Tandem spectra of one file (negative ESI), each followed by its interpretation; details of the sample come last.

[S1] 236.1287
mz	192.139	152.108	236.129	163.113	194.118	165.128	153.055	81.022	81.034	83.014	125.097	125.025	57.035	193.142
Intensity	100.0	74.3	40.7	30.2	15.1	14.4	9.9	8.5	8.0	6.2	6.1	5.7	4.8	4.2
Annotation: Ion C13H18NO3-, likely [M-H]- of C13H19NO3; structure open. (p = 0.99).
Annotated peaks: 236.129 C13H18NO3- precursor; 194.118 C11H16NO2- (C2H2O lost); 192.139 C12H18NO- (CO2 lost); 165.128 C11H17O- (C2HNO2 lost); 163.113 C11H15O- (C2H3NO2 lost); 153.055 C8H9O3- (C5H9N lost); 152.108 C9H14NO- (C4H4O2 lost); 125.097 C8H13O-; 125.025 C6H5O3-; 83.014 C4H3O2-; 81.034 C5H5O-; 57.035 C3H5O-
Structure candidates for C13H19NO3 [M-H]-, most likely first: 2-[1-(aminomethyl)cyclohexyl]benzene-1,3,5-triol, NCC1(c2c(O)cc(O)cc2O)CCCCC1 (0.11); CCCCCN=C(C)c1c(O)cc(C)oc1=O (in silico) (0.04); 2-(1-piperidin-4-ylethyl)benzene-1,3,5-triol, CC(c1c(O)cc(O)cc1O)C1CCNCC1 (0.04); none of these (0.81)

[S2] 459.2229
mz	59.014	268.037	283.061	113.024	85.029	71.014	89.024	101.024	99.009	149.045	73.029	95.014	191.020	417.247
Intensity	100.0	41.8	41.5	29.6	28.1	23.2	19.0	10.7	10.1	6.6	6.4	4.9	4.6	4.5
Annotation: Ion C22H35O10-, likely [M-H]- of C22H36O10; structure open. (p = 0.91).
Annotated peaks: 191.020 C6H7O7-; 149.045 C5H9O5-; 113.024 C5H5O3-; 101.024 C4H5O3-; 99.009 C4H3O3-; 95.014 C5H3O2-; 89.024 C3H5O3-; 85.029 C4H5O2-; 73.029 C3H5O2-; 71.014 C3H3O2-; 59.014 C2H3O2-

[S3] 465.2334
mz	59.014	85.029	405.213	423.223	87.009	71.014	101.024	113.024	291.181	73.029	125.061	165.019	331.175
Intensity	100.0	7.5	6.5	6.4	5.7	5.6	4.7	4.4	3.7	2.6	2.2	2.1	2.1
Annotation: The ion is C21H37O11-. (p = 0.99).
Annotated peaks: 423.223 C19H35O10- (C2H2O lost); 405.213 C19H33O9- (C2H4O2 lost); 113.024 C5H5O3-; 101.024 C4H5O3-; 87.009 C3H3O3-; 85.029 C4H5O2-; 71.014 C3H3O2-; 59.014 C2H3O2-
